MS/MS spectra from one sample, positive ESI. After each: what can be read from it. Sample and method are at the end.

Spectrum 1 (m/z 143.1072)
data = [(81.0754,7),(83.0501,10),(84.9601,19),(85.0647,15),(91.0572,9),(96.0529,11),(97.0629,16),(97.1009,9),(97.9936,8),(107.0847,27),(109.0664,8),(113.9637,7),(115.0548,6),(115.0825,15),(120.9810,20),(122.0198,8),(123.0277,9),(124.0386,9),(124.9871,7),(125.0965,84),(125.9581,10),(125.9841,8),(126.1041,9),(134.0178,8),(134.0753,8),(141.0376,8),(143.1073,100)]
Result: Composition C8H15O2+; not identified further. Observed at 0.9 min.
Ranked candidates for C8H14O2 [M+H]+: CCCC1CCCC(=O)O1, p=24%; 4-butyloxolan-2-one, CCCCC1COC(=O)C1, p=6%; octa-1,7-diene-3,6-diol, C=CC(O)CCC(O)C=C, p=3%; other, p=67%
Peak assignments: 83.0501 C5H7O+ (loss of C3H8O); 85.0647 C5H9O+ (loss of C3H6O); 97.1009 C7H13+ (loss of CH2O2); 107.0847 C8H11+ (loss of 2 H2O); 109.0664 C7H9O+ (loss of CH6O); 125.0965 C8H13O+ (loss of H2O); 143.1073 C8H15O2+ precursor

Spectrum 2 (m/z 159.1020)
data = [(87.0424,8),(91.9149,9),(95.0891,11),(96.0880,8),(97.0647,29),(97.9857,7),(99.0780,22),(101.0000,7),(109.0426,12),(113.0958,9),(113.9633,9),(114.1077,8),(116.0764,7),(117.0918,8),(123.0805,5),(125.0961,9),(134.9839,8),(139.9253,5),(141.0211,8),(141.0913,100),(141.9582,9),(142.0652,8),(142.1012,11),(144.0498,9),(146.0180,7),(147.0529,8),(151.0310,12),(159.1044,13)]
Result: Composition C8H15O3+; not identified further. Observed at 1.6 min.
Peak assignments: 97.0647 C6H9O+ (loss of C2H6O2); 113.0958 C7H13O+ (loss of CH2O2); 117.0918 C6H13O2+ (loss of C2H2O); 123.0805 C8H11O+ (loss of 2 H2O); 141.0913 C8H13O2+ (loss of H2O)

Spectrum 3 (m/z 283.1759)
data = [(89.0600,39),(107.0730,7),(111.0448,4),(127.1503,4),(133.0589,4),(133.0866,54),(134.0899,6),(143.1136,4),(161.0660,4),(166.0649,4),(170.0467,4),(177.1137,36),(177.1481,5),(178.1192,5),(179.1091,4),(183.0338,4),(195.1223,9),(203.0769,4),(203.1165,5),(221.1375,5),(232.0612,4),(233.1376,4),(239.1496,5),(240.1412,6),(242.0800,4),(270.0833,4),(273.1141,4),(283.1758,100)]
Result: [M+H]+ of C12H26O7: Hexaethylene glycol, OCCOCCOCCOCCOCCOCCO. Class: Organooxygen compounds. Observed at 2.3 min.
Ranked candidates for C12H26O7 [M+H]+: Hexaethylene glycol, OCCOCCOCCOCCOCCOCCO, p=90%; other, p=10%
Peak assignments: 89.0600 C4H9O2+ (loss of C8H18O5); 111.0448 C6H7O2+ (loss of C6H20O5); 133.0866 C6H13O3+ (loss of C6H14O4); 177.1137 C8H17O4+ (loss of C4H10O3); 177.1481 C9H21O3+ (loss of C3H6O4); 195.1223 C8H19O5+ (loss of C4H8O2); 221.1375 C10H21O5+ (loss of C2H6O2); 233.1376 C11H21O5+ (loss of CH6O2); 239.1496 C10H23O6+ (loss of C2H4O); 283.1758 C12H27O7+ precursor

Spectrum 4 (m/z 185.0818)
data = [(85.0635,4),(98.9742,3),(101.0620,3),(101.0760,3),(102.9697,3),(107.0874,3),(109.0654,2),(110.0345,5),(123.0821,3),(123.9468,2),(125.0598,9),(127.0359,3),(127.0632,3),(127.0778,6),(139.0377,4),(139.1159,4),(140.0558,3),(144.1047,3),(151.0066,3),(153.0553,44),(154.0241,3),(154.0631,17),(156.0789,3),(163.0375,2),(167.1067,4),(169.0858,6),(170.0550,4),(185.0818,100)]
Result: Composition C9H13O4+; not identified further. Possibly formed in the source. Observed at 2.3 min.
Peak assignments: 85.0635 C5H9O+ (loss of C4H4O3); 109.0654 C7H9O+ (loss of C2H4O3); 125.0598 C7H9O2+ (loss of C2H4O2); 139.0377 C7H7O3+ (loss of C2H6O); 153.0553 C8H9O3+ (loss of CH4O); 185.0818 C9H13O4+ precursor

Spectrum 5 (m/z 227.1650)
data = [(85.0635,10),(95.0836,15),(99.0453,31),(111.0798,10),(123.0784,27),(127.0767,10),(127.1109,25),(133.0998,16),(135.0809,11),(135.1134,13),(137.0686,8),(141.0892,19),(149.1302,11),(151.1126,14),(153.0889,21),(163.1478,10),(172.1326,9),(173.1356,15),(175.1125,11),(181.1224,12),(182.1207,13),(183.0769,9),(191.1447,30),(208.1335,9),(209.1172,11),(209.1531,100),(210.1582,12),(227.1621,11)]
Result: Composition C13H23O3+; not identified further. Observed at 2.8 min.
Peak assignments: 85.0635 C5H9O+ (loss of C8H14O2); 99.0453 C5H7O2+ (loss of C8H16O); 111.0798 C7H11O+ (loss of C6H12O2); 127.0767 C7H11O2+ (loss of C6H12O); 127.1109 C8H15O+ (loss of C5H8O2); 133.0998 C10H13+ (loss of C3H10O3); 151.1126 C10H15O+ (loss of C3H8O2); 163.1478 C12H19+ (loss of CH2O2 + H2O); 175.1125 C12H15O+ (loss of CH8O2); 181.1224 C11H17O2+ (loss of C2H6O); 191.1447 C13H19O+ (loss of 2 H2O); 209.1531 C13H21O2+ (loss of H2O); 227.1621 C13H23O3+ precursor

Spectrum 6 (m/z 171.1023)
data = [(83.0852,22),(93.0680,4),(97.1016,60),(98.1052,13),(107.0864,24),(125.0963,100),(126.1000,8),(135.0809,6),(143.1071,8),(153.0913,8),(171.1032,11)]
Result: Composition C9H15O3+; not identified further. Observed at 3.1 min.
Peak assignments: 83.0852 C6H11+ (loss of C3H4O3); 97.1016 C7H13+ (loss of C2H2O3); 107.0864 C8H11+ (loss of CH2O2 + H2O); 125.0963 C8H13O+ (loss of CH2O2); 135.0809 C9H11O+ (loss of 2 H2O); 143.1071 C8H15O2+ (loss of CO); 153.0913 C9H13O2+ (loss of H2O); 171.1032 C9H15O3+ precursor

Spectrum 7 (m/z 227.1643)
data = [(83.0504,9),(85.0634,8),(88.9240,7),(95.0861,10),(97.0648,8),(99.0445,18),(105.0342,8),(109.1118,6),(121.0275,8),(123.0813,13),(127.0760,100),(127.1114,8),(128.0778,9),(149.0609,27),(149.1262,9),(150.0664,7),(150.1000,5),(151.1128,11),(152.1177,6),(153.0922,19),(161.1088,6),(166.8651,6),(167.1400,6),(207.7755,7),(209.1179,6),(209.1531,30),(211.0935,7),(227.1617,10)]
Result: Tentative composition C13H23O3+. Observed at 3.6 min.
Peak assignments: 83.0504 C5H7O+ (loss of C8H16O2); 85.0634 C5H9O+ (loss of C8H14O2); 95.0861 C7H11+ (loss of C6H12O3); 97.0648 C6H9O+ (loss of C7H14O2); 99.0445 C5H7O2+ (loss of C8H16O); 105.0342 C7H5O+ (loss of C6H18O2); 123.0813 C8H11O+ (loss of C5H12O2); 127.0760 C7H11O2+ (loss of C6H12O); 127.1114 C8H15O+ (loss of C5H8O2); 151.1128 C10H15O+ (loss of C3H8O2); 153.0922 C9H13O2+ (loss of C4H10O); 209.1531 C13H21O2+ (loss of H2O); 227.1617 C13H23O3+ precursor

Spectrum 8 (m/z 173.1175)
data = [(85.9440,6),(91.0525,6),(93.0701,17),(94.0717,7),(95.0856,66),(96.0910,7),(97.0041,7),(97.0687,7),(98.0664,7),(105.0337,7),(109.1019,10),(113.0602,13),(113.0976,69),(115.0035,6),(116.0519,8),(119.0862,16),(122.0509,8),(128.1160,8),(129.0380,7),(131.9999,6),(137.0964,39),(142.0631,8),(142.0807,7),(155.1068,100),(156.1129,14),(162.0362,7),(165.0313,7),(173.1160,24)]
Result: Composition C9H17O3+; not identified further. Observed at 3.6 min.
Peak assignments: 93.0701 C7H9+ (loss of C2H8O3); 95.0856 C7H11+ (loss of C2H6O3); 109.1019 C8H13+ (loss of CH2O2 + H2O); 113.0602 C6H9O2+ (loss of C3H8O); 113.0976 C7H13O+ (loss of C2H4O2); 119.0862 C9H11+ (loss of 3 H2O); 137.0964 C9H13O+ (loss of 2 H2O); 155.1068 C9H15O2+ (loss of H2O); 173.1160 C9H17O3+ precursor

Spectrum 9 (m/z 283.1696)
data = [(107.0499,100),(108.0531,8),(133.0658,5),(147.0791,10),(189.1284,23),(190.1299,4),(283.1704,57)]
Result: Composition C19H23O2+; not identified further. Observed at 3.8 min.
Ranked candidates for C19H24O3 [M+H-H2O]+: Centrolobol, Oc1ccc(CCCCC(O)CCc2ccc(O)cc2)cc1, p=10%; other, p=90%
Peak assignments: 107.0499 C7H7O+ (loss of C12H16O); 133.0658 C9H9O+ (loss of C10H14O); 147.0791 C10H11O+ (loss of C9H12O); 189.1284 C13H17O+ (loss of C6H6O); 283.1704 C19H23O2+ precursor

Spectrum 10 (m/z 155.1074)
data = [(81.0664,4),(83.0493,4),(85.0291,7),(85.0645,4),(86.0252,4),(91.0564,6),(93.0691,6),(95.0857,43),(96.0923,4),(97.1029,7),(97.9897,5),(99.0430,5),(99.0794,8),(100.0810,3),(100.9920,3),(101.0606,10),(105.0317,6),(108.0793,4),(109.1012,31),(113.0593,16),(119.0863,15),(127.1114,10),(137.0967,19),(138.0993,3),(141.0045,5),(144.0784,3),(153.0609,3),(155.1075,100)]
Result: Composition C9H15O2+; not identified further. Observed at 3.8 min.
Peak assignments: 83.0493 C5H7O+ (loss of C4H8O); 85.0291 C4H5O2+ (loss of C5H10); 85.0645 C5H9O+ (loss of C4H6O); 93.0691 C7H9+ (loss of C2H6O2); 95.0857 C7H11+ (loss of C2H4O2); 99.0430 C5H7O2+ (loss of C4H8); 99.0794 C6H11O+ (loss of C3H4O); 101.0606 C5H9O2+ (loss of C4H6); 109.1012 C8H13+ (loss of CH2O2); 113.0593 C6H9O2+ (loss of C3H6); 119.0863 C9H11+ (loss of 2 H2O); 127.1114 C8H15O+ (loss of CO); 137.0967 C9H13O+ (loss of H2O); 155.1075 C9H15O2+ precursor

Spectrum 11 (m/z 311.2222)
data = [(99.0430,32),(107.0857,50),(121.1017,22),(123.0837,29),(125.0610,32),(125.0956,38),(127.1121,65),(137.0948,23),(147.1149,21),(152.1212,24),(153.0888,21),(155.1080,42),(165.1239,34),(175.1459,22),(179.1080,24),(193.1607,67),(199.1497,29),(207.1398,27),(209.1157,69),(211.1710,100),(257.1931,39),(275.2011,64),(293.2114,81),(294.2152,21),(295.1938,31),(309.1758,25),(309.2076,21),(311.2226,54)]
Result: Composition C18H31O4+; not identified further. Observed at 3.9 min.
Peak assignments: 99.0430 C5H7O2+; 107.0857 C8H11+; 121.1017 C9H13+ (loss of C9H18O4); 125.0610 C7H9O2+ (loss of C11H22O2); 125.0956 C8H13O+ (loss of C10H18O3); 127.1121 C8H15O+ (loss of C10H16O3); 137.0948 C9H13O+ (loss of C9H18O3); 155.1080 C9H15O2+ (loss of C9H16O2); 179.1080 C11H15O2+ (loss of C7H16O2); 199.1497 C15H19+ (loss of C3H12O4); 207.1398 C13H19O2+ (loss of C5H12O2); 209.1157 C12H17O3+ (loss of C6H14O); 211.1710 C13H23O2+ (loss of C5H8O2); 275.2011 C18H27O2+ (loss of 2 H2O); 293.2114 C18H29O3+ (loss of H2O); 311.2226 C18H31O4+ precursor

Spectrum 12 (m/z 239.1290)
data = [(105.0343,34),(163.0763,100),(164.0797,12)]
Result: Likely formula C13H18O4 ([M+H]+, ion C13H19O4+). Class: Benzene and substituted derivatives. Observed at 4.0 min.
Ranked candidates for C13H18O4 [M+H]+: 1-(2-hydroxypropoxy)propan-2-yl benzoate, CC(O)COCC(C)OC(=O)c1ccccc1, p=30%; 3-(3-hydroxypropoxy)propyl benzoate, O=C(OCCCOCCCO)c1ccccc1, p=12%; 2-(2-hydroxypropoxy)propyl benzoate, CC(O)COC(C)COC(=O)c1ccccc1, p=6%; 1-(1-hydroxypropan-2-yloxy)propan-2-yl benzoate, CC(CO)OCC(C)OC(=O)c1ccccc1, p=6%; 2-(1-hydroxypropan-2-yloxy)propyl benzoate, CC(CO)OC(C)COC(=O)c1ccccc1, p=3%; other, p=43%
Peak assignments: 105.0343 C7H5O+ (loss of C6H14O3); 163.0763 C10H11O2+ (loss of C3H8O2)

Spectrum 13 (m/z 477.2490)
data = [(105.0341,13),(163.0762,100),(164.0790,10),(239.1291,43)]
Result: Composition C26H37O8+; not identified further. Class: Benzene and substituted derivatives. Observed at 4.1 min.
Ranked candidates for C13H18O4 [2M+H]+: 1-(2-hydroxypropoxy)propan-2-yl benzoate, CC(O)COCC(C)OC(=O)c1ccccc1, p=30%; 3-(3-hydroxypropoxy)propyl benzoate, O=C(OCCCOCCCO)c1ccccc1, p=12%; 1-(1-hydroxypropan-2-yloxy)propan-2-yl benzoate, CC(CO)OCC(C)OC(=O)c1ccccc1, p=8%; 2-(2-hydroxypropoxy)propyl benzoate, CC(O)COC(C)COC(=O)c1ccccc1, p=7%; other, p=43%
Peak assignments: 105.0341 C7H5O+; 163.0762 C10H11O2+; 239.1291 C13H19O4+

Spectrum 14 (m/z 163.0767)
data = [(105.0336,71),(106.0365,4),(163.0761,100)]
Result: Composition C10H11O2+; not identified further. Observed at 4.1 min.
Ranked candidates: Allyl benzoate, C=CCOC(=O)c1ccccc1 as [M+H]+, p=21%; Benzoylacetone, CC(=O)CC(=O)c1ccccc1 as [M+H]+, p=11%; 3-hydroxypropyl benzoate, O=C(OCCCO)c1ccccc1 as [M+H-H2O]+, p=6%; other, p=62%
Peak assignments: 105.0336 C7H5O+ (loss of C3H6O); 163.0761 C10H11O2+ precursor

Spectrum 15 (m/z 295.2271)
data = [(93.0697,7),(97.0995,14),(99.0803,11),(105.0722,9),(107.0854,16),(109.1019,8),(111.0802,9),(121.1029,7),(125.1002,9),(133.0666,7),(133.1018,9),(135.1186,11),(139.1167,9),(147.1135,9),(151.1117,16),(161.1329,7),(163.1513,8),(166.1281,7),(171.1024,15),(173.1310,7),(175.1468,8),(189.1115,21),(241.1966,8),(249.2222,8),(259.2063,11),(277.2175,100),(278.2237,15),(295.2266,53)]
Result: Composition C18H31O3+; not identified further. Observed at 4.3 min.
Peak assignments: 93.0697 C7H9+; 99.0803 C6H11O+ (loss of C12H20O2); 107.0854 C8H11+ (loss of C10H20O3); 109.1019 C8H13+ (loss of C10H18O3); 111.0802 C7H11O+ (loss of C11H20O2); 133.1018 C10H13+ (loss of C8H18O3); 151.1117 C10H15O+ (loss of C8H16O2); 161.1329 C12H17+ (loss of C6H14O3); 171.1024 C9H15O3+ (loss of C9H16); 175.1468 C13H19+ (loss of C5H12O3); 241.1966 C18H25+ (loss of 3 H2O); 249.2222 C17H29O+ (loss of CH2O2); 259.2063 C18H27O+ (loss of 2 H2O); 277.2175 C18H29O2+ (loss of H2O); 295.2266 C18H31O3+ precursor

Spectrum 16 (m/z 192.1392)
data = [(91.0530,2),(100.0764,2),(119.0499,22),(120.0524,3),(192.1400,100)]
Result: Composition C12H18NO+; not identified further. Class: Benzene and substituted derivatives. Observed at 4.3 min.
Peak assignments: 91.0530 C7H7+ (loss of C5H11NO); 100.0764 C5H10NO+ (loss of C7H8); 119.0499 C8H7O+ (loss of C4H11N); 192.1400 C12H18NO+ precursor

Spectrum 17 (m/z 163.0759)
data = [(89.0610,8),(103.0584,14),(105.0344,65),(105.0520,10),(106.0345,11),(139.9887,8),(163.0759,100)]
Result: Likely formula C10H10O2 ([M+H]+, ion C10H11O2+). Observed at 5.2 min.
Ranked candidates for C10H10O2 [M+H]+: Benzoylacetone, CC(=O)CC(=O)c1ccccc1, p=44%; [6-(2-methoxyethenyl)cyclohexa-2,4-dien-1-ylidene]methanone, COC=CC1C=CC=CC1=C=O, p=15%; Allyl benzoate, C=CCOC(=O)c1ccccc1, p=9%; other, p=32%
Peak assignments: 105.0344 C7H5O+ (loss of C3H6O); 163.0759 C10H11O2+ precursor

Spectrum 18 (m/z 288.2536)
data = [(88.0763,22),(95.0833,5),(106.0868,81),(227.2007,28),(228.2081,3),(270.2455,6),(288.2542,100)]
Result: [M+H]+ of C16H33NO3: Lauryl diethanolamide, CCCCCCCCCCCC(=O)N(CCO)CCO, or an isomer much like it. Class: Fatty Acyls. Observed at 5.3 min.
Ranked candidates for C16H33NO3 [M+H]+: Lauryl diethanolamide, CCCCCCCCCCCC(=O)N(CCO)CCO, p=15%; other, p=85%
Peak assignments: 88.0763 C4H10NO+; 106.0868 C4H12NO2+ (loss of C12H22O); 227.2007 C14H27O2+ (loss of C2H7NO); 270.2455 C16H32NO2+ (loss of H2O); 288.2542 C16H34NO3+ precursor

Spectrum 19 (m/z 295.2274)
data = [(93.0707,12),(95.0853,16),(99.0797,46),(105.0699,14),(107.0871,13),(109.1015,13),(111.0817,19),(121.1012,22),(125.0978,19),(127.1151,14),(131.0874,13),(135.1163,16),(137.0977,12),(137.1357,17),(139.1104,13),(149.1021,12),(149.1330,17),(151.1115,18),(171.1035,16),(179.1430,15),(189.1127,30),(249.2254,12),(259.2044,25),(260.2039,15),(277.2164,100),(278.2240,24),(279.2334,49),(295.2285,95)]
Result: Composition C18H31O3+; not identified further. Observed at 5.4 min.
Peak assignments: 93.0707 C7H9+; 95.0853 C7H11+; 99.0797 C6H11O+ (loss of C12H20O2); 105.0699 C8H9+ (loss of C10H22O3); 107.0871 C8H11+ (loss of C10H20O3); 109.1015 C8H13+ (loss of C10H18O3); 111.0817 C7H11O+ (loss of C11H20O2); 121.1012 C9H13+ (loss of C9H18O3); 135.1163 C10H15+ (loss of C8H16O3); 137.0977 C9H13O+ (loss of C9H18O2); 139.1104 C9H15O+ (loss of C9H16O2); 149.1330 C11H17+ (loss of C7H14O3); 151.1115 C10H15O+ (loss of C8H16O2); 179.1430 C12H19O+ (loss of C6H12O2); 259.2044 C18H27O+ (loss of 2 H2O); 277.2164 C18H29O2+ (loss of H2O); 295.2285 C18H31O3+ precursor

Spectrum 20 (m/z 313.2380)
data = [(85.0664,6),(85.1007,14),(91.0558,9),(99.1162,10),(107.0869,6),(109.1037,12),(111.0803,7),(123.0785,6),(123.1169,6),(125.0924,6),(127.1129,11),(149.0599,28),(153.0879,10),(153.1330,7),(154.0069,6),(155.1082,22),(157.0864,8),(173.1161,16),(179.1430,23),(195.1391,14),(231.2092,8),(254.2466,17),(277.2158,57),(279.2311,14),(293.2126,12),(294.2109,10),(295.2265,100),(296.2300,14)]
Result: Likely formula C18H32O4 ([M+H]+, ion C18H33O4+). Observed at 5.4 min.
Peak assignments: 85.0664 C5H9O+; 85.1007 C6H13+; 91.0558 C7H7+; 99.1162 C7H15+; 107.0869 C8H11+; 111.0803 C7H11O+; 123.1169 C9H15+ (loss of C9H18O4); 127.1129 C8H15O+ (loss of C10H18O3); 149.0599 C9H9O2+ (loss of C9H24O2); 155.1082 C9H15O2+ (loss of C9H18O2); 157.0864 C8H13O3+ (loss of C10H20O); 173.1161 C9H17O3+ (loss of C9H16O); 179.1430 C12H19O+ (loss of C6H14O3); 195.1391 C12H19O2+ (loss of C6H14O2); 231.2092 C17H27+ (loss of CH6O4); 277.2158 C18H29O2+ (loss of 2 H2O); 295.2265 C18H31O3+ (loss of H2O)

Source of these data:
Species: Homo sapiens
Mass spectrometer: maXis (Bruker Daltonics maXis series)
Preparation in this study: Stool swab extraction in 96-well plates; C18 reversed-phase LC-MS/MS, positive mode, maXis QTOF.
Material: human stool
Study: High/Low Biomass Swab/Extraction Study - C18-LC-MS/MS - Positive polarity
Tags: HighBiomass, LowBiomass
